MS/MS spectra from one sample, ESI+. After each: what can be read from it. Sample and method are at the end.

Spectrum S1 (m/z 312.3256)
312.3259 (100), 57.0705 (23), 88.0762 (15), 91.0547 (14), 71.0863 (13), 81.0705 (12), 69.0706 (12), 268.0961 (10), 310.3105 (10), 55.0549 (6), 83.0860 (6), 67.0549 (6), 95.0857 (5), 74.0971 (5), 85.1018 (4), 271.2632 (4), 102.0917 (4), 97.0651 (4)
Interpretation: Likely formula C20H41NO ([M+H]+, ion C20H42NO+). (p = 0.74). Eluted at 3.7 min.
Assigned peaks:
m/z 55.0549 C4H7+
m/z 57.0705 C4H9+
m/z 67.0549 C5H7+
m/z 69.0706 C5H9+
m/z 71.0863 C5H11+
m/z 74.0971 C4H12N+
m/z 81.0705 C6H9+
m/z 83.0860 C6H11+
m/z 85.1018 C6H13+
m/z 88.0762 C4H10NO+
m/z 95.0857 C7H11+
m/z 97.0651 C6H9O+
m/z 102.0917 C5H12NO+
m/z 312.3259 C20H42NO+ (precursor)
Structure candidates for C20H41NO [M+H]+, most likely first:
0.13 Icosanamide, CCCCCCCCCCCCCCCCCCCC(N)=O
0.87 something else

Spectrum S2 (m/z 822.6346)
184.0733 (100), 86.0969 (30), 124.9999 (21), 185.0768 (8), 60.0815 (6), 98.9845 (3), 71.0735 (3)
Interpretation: Level 3: PC O-40:5 | C48H88NO7P | [M+H]+. Eluted at 4.4 min.
Assigned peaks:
m/z 60.0815 C3H10N+
m/z 86.0969 C5H12N+
m/z 124.9999 C2H6O4P+
m/z 184.0733 C5H15NO4P+

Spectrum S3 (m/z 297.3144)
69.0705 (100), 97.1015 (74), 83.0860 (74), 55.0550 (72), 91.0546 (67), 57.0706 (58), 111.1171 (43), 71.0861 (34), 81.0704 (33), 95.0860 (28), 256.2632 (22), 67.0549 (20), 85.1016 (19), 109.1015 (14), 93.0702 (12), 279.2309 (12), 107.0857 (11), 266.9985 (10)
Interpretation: Ion formula C20H41O+; adduct and structure open. (p = 1.00). Eluted at 3.2 min.
Assigned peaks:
m/z 55.0550 C4H7+
m/z 57.0706 C4H9+
m/z 67.0549 C5H7+
m/z 69.0705 C5H9+
m/z 71.0861 C5H11+
m/z 81.0704 C6H9+
m/z 83.0860 C6H11+
m/z 85.1016 C6H13+
m/z 95.0860 C7H11+
m/z 97.1015 C7H13+
m/z 109.1015 C8H13+
m/z 111.1171 C8H15+
Structure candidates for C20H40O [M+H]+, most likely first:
0.30 phytol, CC(=CCO)CCCC(C)CCCC(C)CCCC(C)C
0.70 something else

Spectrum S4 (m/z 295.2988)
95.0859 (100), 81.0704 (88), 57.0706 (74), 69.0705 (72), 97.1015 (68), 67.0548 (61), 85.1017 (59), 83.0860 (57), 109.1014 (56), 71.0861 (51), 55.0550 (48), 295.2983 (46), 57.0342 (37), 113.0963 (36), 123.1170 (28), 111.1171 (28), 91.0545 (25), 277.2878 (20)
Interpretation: Ion formula C20H39O+; adduct and structure open. (p = 0.99). Eluted at 3.2 min.
Assigned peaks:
m/z 55.0550 C4H7+
m/z 57.0342 C3H5O+
m/z 57.0706 C4H9+
m/z 67.0548 C5H7+
m/z 69.0705 C5H9+
m/z 71.0861 C5H11+
m/z 81.0704 C6H9+
m/z 83.0860 C6H11+
m/z 85.1017 C6H13+
m/z 95.0859 C7H11+
m/z 97.1015 C7H13+
m/z 109.1014 C8H13+
m/z 111.1171 C8H15+
m/z 113.0963 C7H13O+
m/z 123.1170 C9H15+
m/z 295.2983 C20H39O+ (precursor)

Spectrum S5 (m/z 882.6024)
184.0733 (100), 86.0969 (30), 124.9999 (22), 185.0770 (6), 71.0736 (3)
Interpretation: [M+H]+ of PC 44:10, C52H84NO8P (rule-based lipid annotation). Sum composition; the individual chains are not resolved. Eluted at 3.7 min.
Assigned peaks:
m/z 86.0969 C5H12N+
m/z 124.9999 C2H6O4P+
m/z 184.0733 C5H15NO4P+

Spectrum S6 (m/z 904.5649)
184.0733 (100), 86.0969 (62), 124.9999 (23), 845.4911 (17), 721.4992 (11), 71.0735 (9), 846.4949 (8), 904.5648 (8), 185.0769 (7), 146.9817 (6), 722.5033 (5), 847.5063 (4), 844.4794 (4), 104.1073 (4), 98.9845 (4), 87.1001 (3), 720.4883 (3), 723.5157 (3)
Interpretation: No confident match or formula. Eluted at 3.3 min.

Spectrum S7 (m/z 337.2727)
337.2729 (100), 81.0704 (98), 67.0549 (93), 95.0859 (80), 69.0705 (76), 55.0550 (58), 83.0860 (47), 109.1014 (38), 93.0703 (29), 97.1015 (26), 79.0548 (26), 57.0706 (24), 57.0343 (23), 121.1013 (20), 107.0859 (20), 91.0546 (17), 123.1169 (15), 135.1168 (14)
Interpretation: Ion formula C21H37O3+; adduct and structure open. (p = 1.00). Eluted at 3.1 min.
Assigned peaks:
m/z 55.0550 C4H7+
m/z 57.0343 C3H5O+
m/z 57.0706 C4H9+
m/z 67.0549 C5H7+
m/z 69.0705 C5H9+
m/z 79.0548 C6H7+
m/z 81.0704 C6H9+
m/z 83.0860 C6H11+
m/z 91.0546 C7H7+
m/z 93.0703 C7H9+
m/z 95.0859 C7H11+
m/z 97.1015 C7H13+
m/z 107.0859 C8H11+
m/z 109.1014 C8H13+
m/z 121.1013 C9H13+
m/z 123.1169 C9H15+
m/z 135.1168 C10H15+
m/z 337.2729 C21H37O3+ (precursor)

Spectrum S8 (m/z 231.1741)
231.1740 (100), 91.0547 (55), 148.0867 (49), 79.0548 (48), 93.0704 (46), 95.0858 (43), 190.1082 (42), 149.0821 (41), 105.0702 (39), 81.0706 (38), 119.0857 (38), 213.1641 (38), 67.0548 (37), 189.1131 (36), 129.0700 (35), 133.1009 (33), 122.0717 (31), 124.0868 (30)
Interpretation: Ion formula C16H23O+; adduct and structure open. (p = 0.99). Eluted at 4.8 min.
Assigned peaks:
m/z 67.0548 C5H7+
m/z 79.0548 C6H7+
m/z 81.0706 C6H9+
m/z 91.0547 C7H7+
m/z 93.0704 C7H9+
m/z 95.0858 C7H11+
m/z 105.0702 C8H9+
m/z 119.0857 C9H11+
m/z 129.0700 C10H9+
m/z 133.1009 C10H13+ loss of C6H10O
m/z 213.1641 C16H21+ loss of H2O
m/z 231.1740 C16H23O+ (precursor)

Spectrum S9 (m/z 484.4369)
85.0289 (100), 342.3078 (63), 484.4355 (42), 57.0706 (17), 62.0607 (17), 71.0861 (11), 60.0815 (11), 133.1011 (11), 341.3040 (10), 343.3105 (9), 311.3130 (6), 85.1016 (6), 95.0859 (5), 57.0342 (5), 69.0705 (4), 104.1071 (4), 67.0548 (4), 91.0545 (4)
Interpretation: Level 3: CAR 22:0 | C29H57NO4 | [M+H]+. The spectrum gives chain length, not branching or attachment site. Eluted at 3.2 min.
Assigned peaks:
m/z 57.0342 C3H5O+
m/z 57.0706 C4H9+
m/z 60.0815 C3H10N+
m/z 62.0607 C2H8NO+
m/z 69.0705 C5H9+
m/z 71.0861 C5H11+
m/z 85.0289 C4H5O2+
m/z 85.1016 C6H13+
m/z 95.0859 C7H11+
m/z 133.1011 C10H13+
m/z 484.4355 C29H58NO4+ (precursor)

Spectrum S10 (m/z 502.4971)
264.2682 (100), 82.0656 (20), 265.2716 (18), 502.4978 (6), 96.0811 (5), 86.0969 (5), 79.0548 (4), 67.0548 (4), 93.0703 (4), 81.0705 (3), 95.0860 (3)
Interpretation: Lipid Cer 34:1;O2 (C34H67NO3, [M+H-2H2O]+); chains and positions are not fixed. (p = 0.92). Eluted at 3.6 min.
Assigned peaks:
m/z 67.0548 C5H7+
m/z 79.0548 C6H7+
m/z 82.0656 C5H8N+
m/z 86.0969 C5H12N+
m/z 96.0811 C6H10N+
m/z 264.2682 C18H34N+
m/z 502.4978 C34H64NO+ (precursor)

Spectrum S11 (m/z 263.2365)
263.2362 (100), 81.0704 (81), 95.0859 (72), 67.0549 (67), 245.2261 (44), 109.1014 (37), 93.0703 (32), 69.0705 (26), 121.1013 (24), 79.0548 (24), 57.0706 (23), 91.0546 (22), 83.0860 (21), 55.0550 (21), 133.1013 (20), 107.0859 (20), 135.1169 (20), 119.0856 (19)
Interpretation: Ion formula C18H31O+; adduct and structure open. Likely class: Fatty Acyls. (p = 1.00). Eluted at 3.4 min.
Assigned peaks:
m/z 55.0550 C4H7+
m/z 57.0706 C4H9+
m/z 67.0549 C5H7+
m/z 69.0705 C5H9+
m/z 79.0548 C6H7+
m/z 81.0704 C6H9+
m/z 83.0860 C6H11+
m/z 91.0546 C7H7+
m/z 93.0703 C7H9+
m/z 95.0859 C7H11+
m/z 107.0859 C8H11+
m/z 109.1014 C8H13+
m/z 119.0856 C9H11+
m/z 121.1013 C9H13+
m/z 133.1013 C10H13+
m/z 135.1169 C10H15+
m/z 245.2261 C18H29+ loss of H2O
m/z 263.2362 C18H31O+ (precursor)

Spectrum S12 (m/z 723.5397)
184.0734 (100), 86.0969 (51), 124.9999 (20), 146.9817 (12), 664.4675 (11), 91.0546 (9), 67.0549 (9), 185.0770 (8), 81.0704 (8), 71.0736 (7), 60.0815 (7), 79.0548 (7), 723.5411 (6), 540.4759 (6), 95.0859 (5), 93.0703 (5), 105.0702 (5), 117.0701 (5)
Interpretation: Ion formula C39H77N2NaO6P+; adduct and structure open. This ion alone may not settle the call. (p = 0.93). Eluted at 3.4 min.
Assigned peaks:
m/z 60.0815 C3H10N+
m/z 67.0549 C5H7+
m/z 79.0548 C6H7+
m/z 81.0704 C6H9+
m/z 86.0969 C5H12N+
m/z 91.0546 C7H7+
m/z 93.0703 C7H9+
m/z 95.0859 C7H11+
m/z 105.0702 C8H9+
m/z 117.0701 C9H9+
m/z 146.9817 C2H5NaO4P+
m/z 540.4759 C34H63NNaO2+
m/z 664.4675 C36H68NNaO6P+ loss of C3H9N
m/z 723.5411 C39H77N2NaO6P+ (precursor)

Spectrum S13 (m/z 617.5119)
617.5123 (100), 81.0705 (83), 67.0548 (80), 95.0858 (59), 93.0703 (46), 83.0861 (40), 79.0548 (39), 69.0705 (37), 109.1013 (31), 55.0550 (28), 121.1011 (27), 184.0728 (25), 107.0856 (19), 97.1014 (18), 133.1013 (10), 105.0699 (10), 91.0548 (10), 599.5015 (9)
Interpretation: Level 3: related to DG 36:2, with -H4 (-4.0313 Da). Formula C39H68O5, [M+H]+. Suggests four fewer hydrogens (two more double bonds or rings). Treat the relationship as a lead only. Eluted at 4.2 min.
Assigned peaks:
m/z 55.0550 C4H7+
m/z 67.0548 C5H7+
m/z 69.0705 C5H9+
m/z 79.0548 C6H7+
m/z 81.0705 C6H9+
m/z 83.0861 C6H11+
m/z 91.0548 C7H7+
m/z 93.0703 C7H9+
m/z 95.0858 C7H11+
m/z 97.1014 C7H13+
m/z 105.0699 C8H9+
m/z 107.0856 C8H11+
m/z 109.1013 C8H13+
m/z 121.1011 C9H13+
m/z 133.1013 C10H13+
m/z 617.5123 C39H69O5+ (precursor)

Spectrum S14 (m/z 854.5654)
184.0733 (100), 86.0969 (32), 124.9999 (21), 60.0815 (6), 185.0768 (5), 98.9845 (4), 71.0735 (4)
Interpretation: Lipid PC 42:10 (C50H80NO8P, [M+H]+); chains and positions are not fixed. (p = 0.99). Eluted at 3.8 min.
Assigned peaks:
m/z 60.0815 C3H10N+
m/z 86.0969 C5H12N+
m/z 124.9999 C2H6O4P+
m/z 184.0733 C5H15NO4P+

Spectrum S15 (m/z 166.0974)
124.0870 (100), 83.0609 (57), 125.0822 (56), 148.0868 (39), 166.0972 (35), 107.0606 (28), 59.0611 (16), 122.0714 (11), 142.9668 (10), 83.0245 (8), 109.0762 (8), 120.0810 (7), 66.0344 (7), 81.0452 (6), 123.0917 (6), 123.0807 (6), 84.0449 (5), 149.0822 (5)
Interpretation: Likely formula C8H11N3O ([M+H]+, ion C8H12N3O+). (p = 0.93). Eluted at 5.6 min.
Assigned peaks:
m/z 59.0611 C2H7N2+
m/z 66.0344 C4H4N+
m/z 81.0452 C4H5N2+ loss of C4H7NO
m/z 83.0245 C3H3N2O+ loss of C5H9N
m/z 83.0609 C4H7N2+ loss of C4H5NO
m/z 84.0449 C4H6NO+ loss of C4H6N2
m/z 107.0606 C6H7N2+ loss of C2H5NO
m/z 109.0762 C6H9N2+ loss of C2H3NO
m/z 122.0714 C6H8N3+ loss of C2H4O
m/z 123.0917 C7H11N2+ loss of HNCO
m/z 124.0870 C6H10N3+ loss of C2H2O
m/z 148.0868 C8H10N3+ loss of H2O
m/z 166.0972 C8H12N3O+ (precursor)

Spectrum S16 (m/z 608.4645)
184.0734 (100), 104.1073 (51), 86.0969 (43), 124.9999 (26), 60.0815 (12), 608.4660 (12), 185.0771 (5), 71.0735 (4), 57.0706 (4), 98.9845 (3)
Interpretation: LPC 24:0, C32H66NO7P, [M+H]+; lysophosphatidylcholine by its class-specific fragments. Branching and the place of the chain on the backbone are not determined. Eluted at 3.4 min.
Assigned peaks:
m/z 57.0706 C4H9+
m/z 60.0815 C3H10N+
m/z 86.0969 C5H12N+
m/z 104.1073 C5H14NO+
m/z 124.9999 C2H6O4P+
m/z 184.0734 C5H15NO4P+
m/z 608.4660 C32H67NO7P+ (precursor)

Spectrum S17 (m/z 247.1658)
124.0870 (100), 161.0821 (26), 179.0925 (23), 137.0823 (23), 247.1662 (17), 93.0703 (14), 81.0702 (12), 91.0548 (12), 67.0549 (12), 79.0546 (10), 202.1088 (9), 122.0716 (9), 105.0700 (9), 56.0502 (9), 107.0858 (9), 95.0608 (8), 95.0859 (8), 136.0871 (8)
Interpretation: Ion formula C12H19N6+; adduct and structure open. (p = 0.92). Eluted at 5.1 min.
Assigned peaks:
m/z 56.0502 C3H6N+
m/z 67.0549 C5H7+
m/z 79.0546 C6H7+
m/z 81.0702 C6H9+
m/z 91.0548 C7H7+
m/z 93.0703 C7H9+
m/z 95.0608 C5H7N2+
m/z 95.0859 C7H11+
m/z 105.0700 C8H9+
m/z 107.0858 C8H11+
m/z 122.0716 C6H8N3+
m/z 124.0870 C6H10N3+
m/z 136.0871 C7H10N3+
m/z 137.0823 C6H9N4+
m/z 161.0821 C8H9N4+ loss of C4H10N2
m/z 202.1088 C10H12N5+ loss of C2H7N
m/z 247.1662 C12H19N6+ (precursor)

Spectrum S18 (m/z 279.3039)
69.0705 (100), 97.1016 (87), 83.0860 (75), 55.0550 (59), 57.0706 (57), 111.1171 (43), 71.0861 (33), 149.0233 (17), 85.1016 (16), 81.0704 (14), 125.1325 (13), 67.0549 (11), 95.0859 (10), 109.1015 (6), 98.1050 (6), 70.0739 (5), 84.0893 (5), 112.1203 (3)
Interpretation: Ion formula C20H39+; adduct and structure open. (p = 1.00). Eluted at 3.4 min.
Assigned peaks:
m/z 55.0550 C4H7+
m/z 57.0706 C4H9+
m/z 67.0549 C5H7+
m/z 69.0705 C5H9+
m/z 71.0861 C5H11+
m/z 81.0704 C6H9+
m/z 83.0860 C6H11+
m/z 85.1016 C6H13+
m/z 95.0859 C7H11+
m/z 97.1016 C7H13+
m/z 109.1015 C8H13+
m/z 111.1171 C8H15+
m/z 125.1325 C9H17+

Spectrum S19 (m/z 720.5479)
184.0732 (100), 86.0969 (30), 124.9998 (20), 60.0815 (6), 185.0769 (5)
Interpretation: Ion formula C39H79NO8P+; adduct and structure open. Likely class: Glycerophospholipids. (p = 1.00). Eluted at 3.8 min.
Assigned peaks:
m/z 60.0815 C3H10N+
m/z 86.0969 C5H12N+
m/z 124.9998 C2H6O4P+
m/z 184.0732 C5H15NO4P+

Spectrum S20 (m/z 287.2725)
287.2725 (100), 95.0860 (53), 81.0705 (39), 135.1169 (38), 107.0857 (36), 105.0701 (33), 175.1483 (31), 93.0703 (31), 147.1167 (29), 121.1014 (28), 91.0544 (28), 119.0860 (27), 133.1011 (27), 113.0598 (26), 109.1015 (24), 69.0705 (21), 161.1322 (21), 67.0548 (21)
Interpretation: Ion formula C21H35+; adduct and structure open. (p = 0.99). Eluted at 3.8 min.
Assigned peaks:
m/z 67.0548 C5H7+
m/z 69.0705 C5H9+
m/z 81.0705 C6H9+
m/z 91.0544 C7H7+
m/z 93.0703 C7H9+
m/z 95.0860 C7H11+
m/z 105.0701 C8H9+
m/z 107.0857 C8H11+
m/z 109.1015 C8H13+
m/z 119.0860 C9H11+
m/z 121.1014 C9H13+
m/z 133.1011 C10H13+
m/z 135.1169 C10H15+
m/z 147.1167 C11H15+
m/z 161.1322 C12H17+
m/z 175.1483 C13H19+
m/z 287.2725 C21H35+ (precursor)

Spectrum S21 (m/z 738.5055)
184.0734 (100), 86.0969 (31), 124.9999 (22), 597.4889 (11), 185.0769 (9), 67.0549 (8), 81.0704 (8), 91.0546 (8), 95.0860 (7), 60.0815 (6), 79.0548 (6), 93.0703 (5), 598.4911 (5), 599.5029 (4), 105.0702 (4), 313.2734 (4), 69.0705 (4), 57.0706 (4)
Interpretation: Ion formula C41H73NO8P+; adduct and structure open. Likely class: Glycerophospholipids. (p = 0.98). Eluted at 3.6 min.
Assigned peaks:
m/z 60.0815 C3H10N+
m/z 67.0549 C5H7+
m/z 79.0548 C6H7+
m/z 81.0704 C6H9+
m/z 86.0969 C5H12N+
m/z 91.0546 C7H7+
m/z 93.0703 C7H9+
m/z 95.0860 C7H11+
m/z 124.9999 C2H6O4P+
m/z 184.0734 C5H15NO4P+
m/z 597.4889 C39H65O4+
m/z 599.5029 C39H67O4+

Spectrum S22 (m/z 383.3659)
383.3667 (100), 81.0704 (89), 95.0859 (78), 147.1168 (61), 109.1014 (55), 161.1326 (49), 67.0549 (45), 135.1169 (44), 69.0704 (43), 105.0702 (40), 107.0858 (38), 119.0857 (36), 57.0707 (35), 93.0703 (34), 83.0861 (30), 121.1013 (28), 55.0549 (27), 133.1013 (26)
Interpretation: Ion formula C28H47+; adduct and structure open. Likely class: Steroids and steroid derivatives. (p = 1.00). Eluted at 3.8 min.
Assigned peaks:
m/z 55.0549 C4H7+
m/z 57.0707 C4H9+
m/z 67.0549 C5H7+
m/z 69.0704 C5H9+
m/z 81.0704 C6H9+
m/z 83.0861 C6H11+
m/z 93.0703 C7H9+
m/z 95.0859 C7H11+
m/z 105.0702 C8H9+
m/z 107.0858 C8H11+
m/z 109.1014 C8H13+
m/z 119.0857 C9H11+
m/z 121.1013 C9H13+
m/z 133.1013 C10H13+
m/z 135.1169 C10H15+
m/z 147.1168 C11H15+
m/z 161.1326 C12H17+
m/z 383.3667 C28H47+ (precursor)
Structure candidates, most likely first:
0.26 Campesterol, CC(C)C(C)CCC(C)C1CCC2C3CC=C4CC(O)CCC4(C)C3CCC12C as [M+H-H2O]+
0.04 6alpha-hydroxycampestanol, CC(C)C(C)CCC(C)C1CCC2C3CC(O)C4CC(O)CCC4(C)C3CCC12C as [M+H-2H2O]+
0.70 something else

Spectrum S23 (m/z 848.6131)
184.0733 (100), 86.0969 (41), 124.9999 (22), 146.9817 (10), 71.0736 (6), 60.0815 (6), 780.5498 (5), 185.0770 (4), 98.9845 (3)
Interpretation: Likely formula C49H86NO8P ([M+H]+, ion C49H87NO8P+). Likely class: Glycerophospholipids. (p = 0.98). Eluted at 5.6 min.
Assigned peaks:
m/z 60.0815 C3H10N+
m/z 86.0969 C5H12N+
m/z 124.9999 C2H6O4P+
m/z 184.0733 C5H15NO4P+

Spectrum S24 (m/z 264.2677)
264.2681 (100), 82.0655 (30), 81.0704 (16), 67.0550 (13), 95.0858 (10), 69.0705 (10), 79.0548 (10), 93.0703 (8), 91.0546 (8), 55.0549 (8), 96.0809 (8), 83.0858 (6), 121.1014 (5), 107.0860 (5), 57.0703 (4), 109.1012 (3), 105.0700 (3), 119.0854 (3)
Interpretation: Ion formula C18H34N+; adduct and structure open. (p = 0.96). Eluted at 4.0 min.
Assigned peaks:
m/z 55.0549 C4H7+
m/z 57.0703 C4H9+
m/z 67.0550 C5H7+
m/z 69.0705 C5H9+
m/z 79.0548 C6H7+
m/z 81.0704 C6H9+
m/z 82.0655 C5H8N+
m/z 83.0858 C6H11+
m/z 91.0546 C7H7+
m/z 93.0703 C7H9+
m/z 95.0858 C7H11+
m/z 96.0809 C6H10N+
m/z 105.0700 C8H9+
m/z 107.0860 C8H11+
m/z 109.1012 C8H13+
m/z 119.0854 C9H11+
m/z 121.1014 C9H13+
m/z 264.2681 C18H34N+ (precursor)

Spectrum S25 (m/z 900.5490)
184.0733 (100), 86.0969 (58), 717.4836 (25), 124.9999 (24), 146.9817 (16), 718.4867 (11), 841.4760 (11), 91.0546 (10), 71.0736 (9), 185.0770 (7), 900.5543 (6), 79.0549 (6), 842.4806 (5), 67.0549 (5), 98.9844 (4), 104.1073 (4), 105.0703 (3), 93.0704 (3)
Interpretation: Ion formula C52H80NNaO8P+; adduct and structure open. Likely class: Glycerophospholipids. This ion alone may not settle the call. (p = 0.95). Eluted at 3.5 min.
Assigned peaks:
m/z 67.0549 C5H7+
m/z 79.0549 C6H7+
m/z 86.0969 C5H12N+
m/z 91.0546 C7H7+
m/z 104.1073 C5H14NO+
m/z 146.9817 C2H5NaO4P+
m/z 900.5543 C52H80NNaO8P+ (precursor)

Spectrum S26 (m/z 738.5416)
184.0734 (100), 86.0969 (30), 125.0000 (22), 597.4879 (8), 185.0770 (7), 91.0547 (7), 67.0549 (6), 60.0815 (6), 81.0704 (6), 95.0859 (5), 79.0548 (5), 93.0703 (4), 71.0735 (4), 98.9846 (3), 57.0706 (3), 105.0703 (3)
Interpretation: Lipid: PC O-34:5 (C42H76NO7P, [M+H]+). Eluted at 3.6 min.
Assigned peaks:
m/z 60.0815 C3H10N+
m/z 67.0549 C5H7+
m/z 79.0548 C6H7+
m/z 81.0704 C6H9+
m/z 86.0969 C5H12N+
m/z 91.0547 C7H7+
m/z 93.0703 C7H9+
m/z 95.0859 C7H11+
m/z 125.0000 C2H6O4P+
m/z 184.0734 C5H15NO4P+

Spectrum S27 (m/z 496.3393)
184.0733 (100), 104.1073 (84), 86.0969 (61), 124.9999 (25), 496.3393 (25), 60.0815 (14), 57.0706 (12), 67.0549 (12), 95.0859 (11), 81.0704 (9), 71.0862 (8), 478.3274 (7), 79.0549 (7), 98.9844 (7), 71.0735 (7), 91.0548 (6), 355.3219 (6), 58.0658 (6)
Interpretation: Ion formula C24H51NO7P+; adduct and structure open. Likely class: Glycerophospholipids. (p = 1.00). Eluted at 5.8 min.
Assigned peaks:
m/z 57.0706 C4H9+
m/z 58.0658 C3H8N+
m/z 60.0815 C3H10N+
m/z 67.0549 C5H7+
m/z 71.0862 C5H11+
m/z 79.0549 C6H7+
m/z 81.0704 C6H9+
m/z 86.0969 C5H12N+
m/z 91.0548 C7H7+
m/z 95.0859 C7H11+
m/z 98.9844 H4O4P+
m/z 104.1073 C5H14NO+
m/z 124.9999 C2H6O4P+
m/z 184.0733 C5H15NO4P+
m/z 355.3219 C22H43O3+
m/z 496.3393 C24H51NO7P+ (precursor)

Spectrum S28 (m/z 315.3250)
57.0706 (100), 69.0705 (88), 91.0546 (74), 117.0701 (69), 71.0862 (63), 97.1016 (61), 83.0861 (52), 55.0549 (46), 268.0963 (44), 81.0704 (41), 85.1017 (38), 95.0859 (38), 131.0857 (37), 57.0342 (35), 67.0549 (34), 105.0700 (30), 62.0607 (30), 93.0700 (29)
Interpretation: Ion formula C20H43O2+; adduct and structure open. This ion alone may not settle the call. (p = 0.94). Eluted at 3.2 min.
Assigned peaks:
m/z 55.0549 C4H7+
m/z 57.0342 C3H5O+
m/z 57.0706 C4H9+
m/z 67.0549 C5H7+
m/z 69.0705 C5H9+
m/z 71.0862 C5H11+
m/z 81.0704 C6H9+
m/z 83.0861 C6H11+
m/z 85.1017 C6H13+
m/z 95.0859 C7H11+
m/z 97.1016 C7H13+

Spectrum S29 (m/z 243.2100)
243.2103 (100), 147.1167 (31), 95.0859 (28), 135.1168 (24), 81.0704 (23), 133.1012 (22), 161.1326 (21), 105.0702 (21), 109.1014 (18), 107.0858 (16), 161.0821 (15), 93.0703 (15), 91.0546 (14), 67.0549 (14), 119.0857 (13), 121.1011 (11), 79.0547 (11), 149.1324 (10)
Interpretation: Ion formula C18H27+; adduct and structure open. (p = 1.00). Eluted at 3.8 min.
Assigned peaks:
m/z 67.0549 C5H7+
m/z 79.0547 C6H7+
m/z 81.0704 C6H9+
m/z 91.0546 C7H7+
m/z 93.0703 C7H9+
m/z 95.0859 C7H11+
m/z 105.0702 C8H9+
m/z 107.0858 C8H11+
m/z 109.1014 C8H13+
m/z 119.0857 C9H11+
m/z 121.1011 C9H13+
m/z 133.1012 C10H13+
m/z 135.1168 C10H15+
m/z 147.1167 C11H15+ loss of C7H12
m/z 149.1324 C11H17+ loss of C7H10
m/z 161.1326 C12H17+ loss of C6H10
m/z 243.2103 C18H27+ (precursor)

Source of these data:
Species: Mus musculus
Instrument: Q Exactive
Preparation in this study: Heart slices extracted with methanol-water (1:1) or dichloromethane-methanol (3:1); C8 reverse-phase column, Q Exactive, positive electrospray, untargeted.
Run details: extract: methanol-water (1:1); latitude and longitude as deposited: 35.19 N, 97.44 W; material: heart slices; method: C8 column, positive mode, Q Exactive
Dataset: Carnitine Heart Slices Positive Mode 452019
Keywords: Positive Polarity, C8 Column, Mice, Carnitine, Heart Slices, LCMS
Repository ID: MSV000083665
